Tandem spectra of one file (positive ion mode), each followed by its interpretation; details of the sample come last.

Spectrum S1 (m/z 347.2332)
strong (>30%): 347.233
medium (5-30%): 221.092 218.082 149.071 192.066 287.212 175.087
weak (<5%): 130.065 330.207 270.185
C20H31N2O3+; most likely C20H30N2O3 as [M+H]+. No structure assigned. Eluted at 4.3 min.
Peak assignments: 130.065: C9H8N+ | 149.071: C8H9N2O+ | 175.087: C10H11N2O+ | 192.066: C10H10NO3+ | 218.082: C12H12NO3+ | 221.092: C11H13N2O3+ | 270.185: C18H24NO+ | 287.212: C18H27N2O+ | 330.207: C20H28NO3+ | 347.233: precursor

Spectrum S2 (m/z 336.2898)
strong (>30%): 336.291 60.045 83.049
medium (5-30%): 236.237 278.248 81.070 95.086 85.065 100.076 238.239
Ion formula C21H38NO2+; adduct and structure open. Eluted at 4.6 min.
Peak assignments: 60.045: C2H6NO+ | 81.070: C6H9+ | 83.049: C5H7O+ | 85.065: C5H9O+ | 95.086: C7H11+ | 100.076: C5H10NO+ | 236.237: C16H30N+ | 278.248: C18H32NO+ | 336.291: precursor

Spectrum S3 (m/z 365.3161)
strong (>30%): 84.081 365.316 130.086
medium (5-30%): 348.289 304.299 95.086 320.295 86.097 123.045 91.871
Ion formula probably C22H41N2O2+. Eluted at 4.0 min.
Peak assignments: 84.081: C5H10N+ | 86.097: C5H12N+ | 95.086: C7H11+ | 123.045: C7H7O2+ | 130.086: C6H12NO2+ | 304.299: C21H38N+ | 320.295: C21H38NO+ | 348.289: C22H38NO2+ | 365.316: precursor

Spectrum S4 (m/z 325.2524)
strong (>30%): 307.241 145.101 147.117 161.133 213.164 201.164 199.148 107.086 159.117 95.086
Ion formula C23H33O+; adduct and structure open. Eluted at 4.0 min.
Peak assignments: 95.086: C7H11+ | 107.086: C8H11+ | 145.101: C11H13+ | 147.117: C11H15+ | 159.117: C12H15+ | 161.133: C12H17+ | 199.148: C15H19+ | 201.164: C15H21+ | 213.164: C16H21+ | 307.241: C23H31+

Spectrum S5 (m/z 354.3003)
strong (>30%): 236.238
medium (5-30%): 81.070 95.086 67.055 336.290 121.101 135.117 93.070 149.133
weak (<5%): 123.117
C21H40NO3+; most likely C21H39NO3 as [M+H]+. No structure assigned. Eluted at 4.4 min.
Peak assignments: 67.055: C5H7+ | 81.070: C6H9+ | 93.070: C7H9+ | 95.086: C7H11+ | 121.101: C9H13+ | 123.117: C9H15+ | 135.117: C10H15+ | 149.133: C11H17+ | 236.238: C16H30N+ | 336.290: C21H38NO2+

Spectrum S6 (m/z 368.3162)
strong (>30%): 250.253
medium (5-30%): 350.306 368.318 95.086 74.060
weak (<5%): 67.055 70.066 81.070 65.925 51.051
Ion formula C22H42NO3+; adduct and structure open. Eluted at 4.5 min.
Peak assignments: 74.060: C3H8NO+ | 95.086: C7H11+ | 250.253: C17H32N+ | 350.306: C22H40NO2+ | 368.318: precursor

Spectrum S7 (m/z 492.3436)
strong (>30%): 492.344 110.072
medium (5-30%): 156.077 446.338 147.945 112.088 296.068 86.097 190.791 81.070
Ion formula C27H46N3O5+; adduct and structure open. Class: Carboxylic acids and derivatives. Eluted at 4.1 min.
Peak assignments: 81.070: C6H9+ | 86.097: C5H12N+ | 110.072: C5H8N3+ | 112.088: C5H10N3+ | 156.077: C6H10N3O2+ | 446.338: C26H44N3O3+ | 492.344: precursor

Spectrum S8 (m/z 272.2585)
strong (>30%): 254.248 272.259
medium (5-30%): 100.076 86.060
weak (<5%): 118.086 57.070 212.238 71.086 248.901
C16H34NO2+; most likely C16H33NO2 as [M+H]+. No structure assigned. Eluted at 4.4 min.
Ranked candidates for C16H33NO2 [M+H]+: CCCCCCCCCCCCN1CCOC(O)C1 (in silico): 0.11 | none of these: 0.89
Peak assignments: 86.060: C4H8NO+ | 100.076: C5H10NO+ | 254.248: C16H32NO+ | 272.259: precursor

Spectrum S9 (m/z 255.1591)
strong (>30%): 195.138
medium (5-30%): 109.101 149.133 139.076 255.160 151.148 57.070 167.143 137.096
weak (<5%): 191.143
Ion formula C14H23O4+; adduct and structure open. Eluted at 4.2 min.
Peak assignments: 57.070: C4H9+ | 109.101: C8H13+ | 137.096: C9H13O+ | 139.076: C8H11O2+ | 149.133: C11H17+ | 151.148: C11H19+ | 167.143: C11H19O+ | 191.143: C13H19O+ | 195.138: C12H19O2+ | 255.160: precursor

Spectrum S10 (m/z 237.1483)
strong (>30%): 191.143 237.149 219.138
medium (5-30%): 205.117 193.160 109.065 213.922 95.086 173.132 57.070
C14H21O3+; most likely C14H20O3 as [M+H]+. No structure assigned. Eluted at 4.3 min.
Peak assignments: 57.070: C4H9+ | 95.086: C7H11+ | 109.065: C7H9O+ | 173.132: C13H17+ | 191.143: C13H19O+ | 193.160: C13H21O+ | 219.138: C14H19O2+ | 237.149: precursor

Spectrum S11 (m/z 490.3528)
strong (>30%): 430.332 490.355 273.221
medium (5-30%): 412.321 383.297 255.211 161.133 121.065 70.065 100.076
Ion formula C29H48NO5+; adduct and structure open. Class: Steroids and steroid derivatives. Eluted at 3.8 min.
Peak assignments: 70.065: C4H8N+ | 100.076: C5H10NO+ | 121.065: C8H9O+ | 161.133: C12H17+ | 255.211: C19H27+ | 273.221: C19H29O+ | 412.321: C27H42NO2+ | 430.332: C27H44NO3+ | 490.355: precursor

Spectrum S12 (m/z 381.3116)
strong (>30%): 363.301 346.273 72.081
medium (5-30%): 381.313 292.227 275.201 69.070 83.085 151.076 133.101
C22H41N2O3+; most likely C22H40N2O3 as [M+H]+. No structure assigned. Eluted at 4.2 min.
Peak assignments: 69.070: C5H9+ | 72.081: C4H10N+ | 83.085: C6H11+ | 133.101: C10H13+ | 151.076: C9H11O2+ | 292.227: C18H30NO2+ | 346.273: C22H36NO2+ | 363.301: C22H39N2O2+ | 381.313: precursor

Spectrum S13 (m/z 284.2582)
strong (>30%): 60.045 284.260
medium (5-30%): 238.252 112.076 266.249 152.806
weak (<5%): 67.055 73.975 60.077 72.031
Ion formula C17H34NO2+; adduct and structure open. Eluted at 4.5 min.
Peak assignments: 60.045: C2H6NO+ | 67.055: C5H7+ | 112.076: C6H10NO+ | 238.252: C16H32N+ | 284.260: precursor

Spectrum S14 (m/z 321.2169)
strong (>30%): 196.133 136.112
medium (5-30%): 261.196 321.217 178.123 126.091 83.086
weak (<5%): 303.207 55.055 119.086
Ion formula probably C18H29N2O3+. Eluted at 3.8 min.
Peak assignments: 83.086: C6H11+ | 126.091: C7H12NO+ | 136.112: C9H14N+ | 178.123: C11H16NO+ | 196.133: C11H18NO2+ | 261.196: C16H25N2O+ | 321.217: precursor

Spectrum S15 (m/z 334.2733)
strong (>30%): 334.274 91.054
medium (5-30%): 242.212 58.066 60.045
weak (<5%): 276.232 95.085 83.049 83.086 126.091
C21H36NO2+; most likely C21H36NO2 as [M]+. No structure assigned. Class: Benzene and substituted derivatives. Eluted at 3.9 min.
Ranked candidates for C21H36NO2 [M]+: C[N+](C)(CCCCCCCCCCCC(=O)O)Cc1ccccc1 (in silico): 0.20 | none of these: 0.80
Peak assignments: 58.066: C3H8N+ | 60.045: C2H6NO+ | 83.049: C5H7O+ | 83.086: C6H11+ | 91.054: C7H7+ | 95.085: C7H11+ | 126.091: C7H12NO+ | 242.212: C14H28NO2+ | 276.232: C18H30NO+ | 334.274: precursor

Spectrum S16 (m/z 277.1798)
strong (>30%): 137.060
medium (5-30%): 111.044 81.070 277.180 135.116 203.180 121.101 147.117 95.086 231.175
Ion formula C17H25O3+; adduct and structure open. Eluted at 4.3 min.
Peak assignments: 81.070: C6H9+ | 95.086: C7H11+ | 111.044: C6H7O2+ | 121.101: C9H13+ | 135.116: C10H15+ | 137.060: C8H9O2+ | 147.117: C11H15+ | 203.180: C15H23+ | 231.175: C16H23O+ | 277.180: precursor

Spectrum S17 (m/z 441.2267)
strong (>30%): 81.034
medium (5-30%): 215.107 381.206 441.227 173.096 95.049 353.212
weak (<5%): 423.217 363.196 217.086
Ion formula C26H33O6+; adduct and structure open. Eluted at 4.0 min.
Peak assignments: 81.034: C5H5O+ | 95.049: C6H7O+ | 173.096: C12H13O+ | 215.107: C14H15O2+ | 217.086: C13H13O3+ | 353.212: C23H29O3+ | 363.196: C24H27O3+ | 381.206: C24H29O4+ | 423.217: C26H31O5+ | 441.227: precursor

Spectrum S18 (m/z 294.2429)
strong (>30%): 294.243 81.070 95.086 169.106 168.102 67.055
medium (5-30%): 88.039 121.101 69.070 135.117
Ion formula C18H32NO2+; adduct and structure open. Eluted at 4.4 min.
Peak assignments: 67.055: C5H7+ | 69.070: C5H9+ | 81.070: C6H9+ | 88.039: C3H6NO2+ | 95.086: C7H11+ | 121.101: C9H13+ | 135.117: C10H15+ | 168.102: C9H14NO2+ | 294.243: precursor

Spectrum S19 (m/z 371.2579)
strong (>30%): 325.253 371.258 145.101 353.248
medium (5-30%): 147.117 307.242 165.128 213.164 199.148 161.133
Ion formula C24H35O3+; adduct and structure open. Class: Steroids and steroid derivatives. Eluted at 4.0 min.
Peak assignments: 145.101: C11H13+ | 147.117: C11H15+ | 161.133: C12H17+ | 165.128: C11H17O+ | 199.148: C15H19+ | 213.164: C16H21+ | 307.242: C23H31+ | 325.253: C23H33O+ | 353.248: C24H33O2+ | 371.258: precursor

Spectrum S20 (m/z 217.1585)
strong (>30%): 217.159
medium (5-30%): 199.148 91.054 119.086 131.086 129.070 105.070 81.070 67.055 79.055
Ion formula C15H21O+; adduct and structure open. Eluted at 4.4 min.
Peak assignments: 67.055: C5H7+ | 79.055: C6H7+ | 81.070: C6H9+ | 91.054: C7H7+ | 105.070: C8H9+ | 119.086: C9H11+ | 129.070: C10H9+ | 131.086: C10H11+ | 199.148: C15H19+ | 217.159: precursor

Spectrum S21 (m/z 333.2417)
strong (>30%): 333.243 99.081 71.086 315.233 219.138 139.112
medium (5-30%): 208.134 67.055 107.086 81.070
Ion formula C21H33O3+; adduct and structure open. Eluted at 3.8 min.
Peak assignments: 67.055: C5H7+ | 71.086: C5H11+ | 81.070: C6H9+ | 99.081: C6H11O+ | 107.086: C8H11+ | 139.112: C9H15O+ | 219.138: C14H19O2+ | 333.243: precursor

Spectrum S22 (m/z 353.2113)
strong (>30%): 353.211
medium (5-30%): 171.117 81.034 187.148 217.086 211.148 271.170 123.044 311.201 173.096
Ion formula probably C23H29O3+. Eluted at 4.0 min.
Peak assignments: 81.034: C5H5O+ | 123.044: C7H7O2+ | 171.117: C13H15+ | 173.096: C12H13O+ | 187.148: C14H19+ | 211.148: C16H19+ | 217.086: C13H13O3+ | 271.170: C18H23O2+ | 311.201: C21H27O2+ | 353.211: precursor

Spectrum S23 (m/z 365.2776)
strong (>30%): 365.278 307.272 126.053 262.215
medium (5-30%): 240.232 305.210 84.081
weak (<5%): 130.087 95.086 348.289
[M+Na]+ of C19H38N2O3: Lauramidopropyl betaine, CCCCCCCCCCCC(=O)NCCC[N+](C)(C)CC(=O)[O-], or an isomer much like it. Class: Carboxylic acids and derivatives. Eluted at 4.2 min.
Ranked candidates for C19H38N2O3 [M+Na]+: Lauramidopropyl betaine, CCCCCCCCCCCC(=O)NCCC[N+](C)(C)CC(=O)[O-]: 0.93 | none of these: 0.07
Peak assignments: 84.081: C5H10N+ | 95.086: C7H11+ | 126.053: C4H9NNaO2+ | 130.087: C6H12NO2+ | 240.232: C15H30NO+ | 262.215: C15H29NNaO+ | 305.210: C17H30NaO3+ | 307.272: C17H36N2NaO+ | 365.278: precursor

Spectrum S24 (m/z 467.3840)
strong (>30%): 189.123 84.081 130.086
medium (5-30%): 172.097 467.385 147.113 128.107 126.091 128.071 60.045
Ion formula C27H51N2O4+; adduct and structure open. Class: Carboxylic acids and derivatives. Eluted at 4.6 min.
Peak assignments: 60.045: C2H6NO+ | 84.081: C5H10N+ | 126.091: C7H12NO+ | 128.071: C6H10NO2+ | 128.107: C7H14NO+ | 130.086: C6H12NO2+ | 147.113: C6H15N2O2+ | 172.097: C8H14NO3+ | 189.123: C8H17N2O3+ | 467.385: precursor

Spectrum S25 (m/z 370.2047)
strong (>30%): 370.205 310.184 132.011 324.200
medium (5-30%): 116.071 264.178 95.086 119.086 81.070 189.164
C19H32NO4S+; most likely C19H31NO4S as [M+H]+. No structure assigned. Class: Carboxylic acids and derivatives. Eluted at 4.2 min.
Peak assignments: 81.070: C6H9+ | 95.086: C7H11+ | 116.071: C5H10NO2+ | 119.086: C9H11+ | 132.011: C4H6NO2S+ | 189.164: C14H21+ | 264.178: C16H26NS+ | 310.184: C17H28NO2S+ | 324.200: C18H30NO2S+ | 370.205: precursor

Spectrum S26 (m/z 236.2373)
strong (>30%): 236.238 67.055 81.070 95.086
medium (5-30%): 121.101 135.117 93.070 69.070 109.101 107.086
Ion formula C16H30N+; adduct and structure open. Eluted at 4.4 min.
Peak assignments: 67.055: C5H7+ | 69.070: C5H9+ | 81.070: C6H9+ | 93.070: C7H9+ | 95.086: C7H11+ | 107.086: C8H11+ | 109.101: C8H13+ | 121.101: C9H13+ | 135.117: C10H15+ | 236.238: precursor

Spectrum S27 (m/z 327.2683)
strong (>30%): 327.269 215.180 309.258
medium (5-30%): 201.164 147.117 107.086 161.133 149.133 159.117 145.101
Ion formula C23H35O+; adduct and structure open. Class: Steroids and steroid derivatives. Eluted at 4.4 min.
Peak assignments: 107.086: C8H11+ | 145.101: C11H13+ | 147.117: C11H15+ | 149.133: C11H17+ | 159.117: C12H15+ | 161.133: C12H17+ | 201.164: C15H21+ | 215.180: C16H23+ | 309.258: C23H33+ | 327.269: precursor

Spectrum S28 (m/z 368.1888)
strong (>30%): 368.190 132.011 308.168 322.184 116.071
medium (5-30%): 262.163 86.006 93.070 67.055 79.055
C19H30NO4S+; most likely C19H29NO4S as [M+H]+. No structure assigned. Eluted at 4.0 min.
Peak assignments: 67.055: C5H7+ | 79.055: C6H7+ | 86.006: C3H4NS+ | 93.070: C7H9+ | 116.071: C5H10NO2+ | 132.011: C4H6NO2S+ | 262.163: C16H24NS+ | 308.168: C17H26NO2S+ | 322.184: C18H28NO2S+ | 368.190: precursor

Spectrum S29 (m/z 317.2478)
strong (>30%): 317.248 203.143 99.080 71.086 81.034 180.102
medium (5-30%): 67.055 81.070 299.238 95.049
Ion formula C21H33O2+; adduct and structure open. Eluted at 4.4 min.
Peak assignments: 67.055: C5H7+ | 71.086: C5H11+ | 81.034: C5H5O+ | 81.070: C6H9+ | 95.049: C6H7O+ | 99.080: C6H11O+ | 203.143: C14H19O+ | 299.238: C21H31O+ | 317.248: precursor

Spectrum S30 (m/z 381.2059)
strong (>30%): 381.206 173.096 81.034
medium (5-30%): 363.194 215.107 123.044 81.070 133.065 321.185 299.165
Ion formula C24H29O4+; adduct and structure open. Eluted at 4.0 min.
Peak assignments: 81.034: C5H5O+ | 81.070: C6H9+ | 123.044: C7H7O2+ | 133.065: C9H9O+ | 173.096: C12H13O+ | 215.107: C14H15O2+ | 299.165: C19H23O3+ | 321.185: C22H25O2+ | 381.206: precursor

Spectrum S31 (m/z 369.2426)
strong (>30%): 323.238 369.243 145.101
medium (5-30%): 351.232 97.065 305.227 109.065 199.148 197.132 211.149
Ion formula C24H33O3+; adduct and structure open. Class: Steroids and steroid derivatives. Eluted at 4.4 min.
Peak assignments: 97.065: C6H9O+ | 109.065: C7H9O+ | 145.101: C11H13+ | 197.132: C15H17+ | 199.148: C15H19+ | 305.227: C23H29+ | 323.238: C23H31O+ | 351.232: C24H31O2+ | 369.243: precursor

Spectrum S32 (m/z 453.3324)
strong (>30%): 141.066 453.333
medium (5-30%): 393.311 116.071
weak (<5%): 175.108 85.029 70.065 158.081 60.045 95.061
Best formula C25H44N2O5 as [M+H]+; not identified further. Eluted at 4.6 min.
Peak assignments: 116.071: C5H10NO2+ | 141.066: C6H9N2O2+ | 175.108: C7H15N2O3+ | 393.311: C23H41N2O3+ | 453.333: precursor

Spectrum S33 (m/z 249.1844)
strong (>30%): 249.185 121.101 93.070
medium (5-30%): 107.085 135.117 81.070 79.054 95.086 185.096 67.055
Ion formula C16H25O2+; adduct and structure open. Eluted at 3.9 min.
Peak assignments: 67.055: C5H7+ | 79.054: C6H7+ | 81.070: C6H9+ | 93.070: C7H9+ | 95.086: C7H11+ | 107.085: C8H11+ | 121.101: C9H13+ | 135.117: C10H15+ | 249.185: precursor

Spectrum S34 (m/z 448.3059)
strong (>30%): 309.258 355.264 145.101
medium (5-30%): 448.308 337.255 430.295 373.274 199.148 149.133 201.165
C26H42NO5+; most likely C26H41NO5 as [M+H]+. No structure assigned. Class: Steroids and steroid derivatives. Eluted at 4.2 min.
Ranked candidates for C26H41NO5 [M+H]+: CC(CCC(=O)NCC(=O)O)C1CCC2C3CCC4CC(O)CCC4(C)C3CC(=O)C12C (in silico): 0.16 | none of these: 0.84
Peak assignments: 145.101: C11H13+ | 149.133: C11H17+ | 199.148: C15H19+ | 201.165: C15H21+ | 309.258: C23H33+ | 355.264: C24H35O2+ | 373.274: C24H37O3+ | 430.295: C26H40NO4+ | 448.308: precursor

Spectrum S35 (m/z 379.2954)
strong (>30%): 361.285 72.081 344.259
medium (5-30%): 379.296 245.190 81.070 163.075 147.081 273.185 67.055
C22H39N2O3+; most likely C22H38N2O3 as [M+H]+. No structure assigned. Eluted at 3.9 min.
Peak assignments: 67.055: C5H7+ | 72.081: C4H10N+ | 81.070: C6H9+ | 147.081: C10H11O+ | 163.075: C10H11O2+ | 245.190: C17H25O+ | 344.259: C22H34NO2+ | 361.285: C22H37N2O2+ | 379.296: precursor

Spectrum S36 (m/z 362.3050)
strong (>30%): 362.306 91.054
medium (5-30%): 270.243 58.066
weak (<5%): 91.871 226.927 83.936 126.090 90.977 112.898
Ion formula C23H40NO2+; adduct and structure open. Class: Benzene and substituted derivatives. Eluted at 4.3 min.
Peak assignments: 58.066: C3H8N+ | 91.054: C7H7+ | 270.243: C16H32NO2+ | 362.306: precursor

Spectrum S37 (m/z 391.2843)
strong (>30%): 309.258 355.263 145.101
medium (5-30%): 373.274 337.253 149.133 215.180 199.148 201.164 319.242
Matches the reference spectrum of 12-Ketolithocholic acid. Formula C24H38O4, ion [M+H]+, structure CC(CCC(=O)O)C1CCC2C3CCC4CC(O)CCC4(C)C3CC(=O)C12C. Compound class: Lipids and lipid-like molecules > Steroids and steroid derivatives. Eluted at 4.6 min.
Peak assignments: 145.101: C11H13+ | 149.133: C11H17+ | 199.148: C15H19+ | 201.164: C15H21+ | 215.180: C16H23+ | 309.258: C23H33+ | 319.242: C24H31+ | 337.253: C24H33O+ | 355.263: C24H35O2+ | 373.274: C24H37O3+

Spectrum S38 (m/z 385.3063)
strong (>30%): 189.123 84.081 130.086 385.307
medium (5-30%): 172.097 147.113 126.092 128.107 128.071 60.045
C21H41N2O4+; most likely C21H40N2O4 as [M+H]+. No structure assigned. Eluted at 4.6 min.
Peak assignments: 60.045: C2H6NO+ | 84.081: C5H10N+ | 126.092: C7H12NO+ | 128.071: C6H10NO2+ | 128.107: C7H14NO+ | 130.086: C6H12NO2+ | 147.113: C6H15N2O2+ | 172.097: C8H14NO3+ | 189.123: C8H17N2O3+ | 385.307: precursor

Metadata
Organism: Homo sapiens
Acquired on: Q Exactive
Treatment: Rox diet
Time: 14 days before diet
Material: feces
Clinical group: rheumatoid arthritis
Dataset: Pilot Data - Human Rheumatoid arthritis
Keywords: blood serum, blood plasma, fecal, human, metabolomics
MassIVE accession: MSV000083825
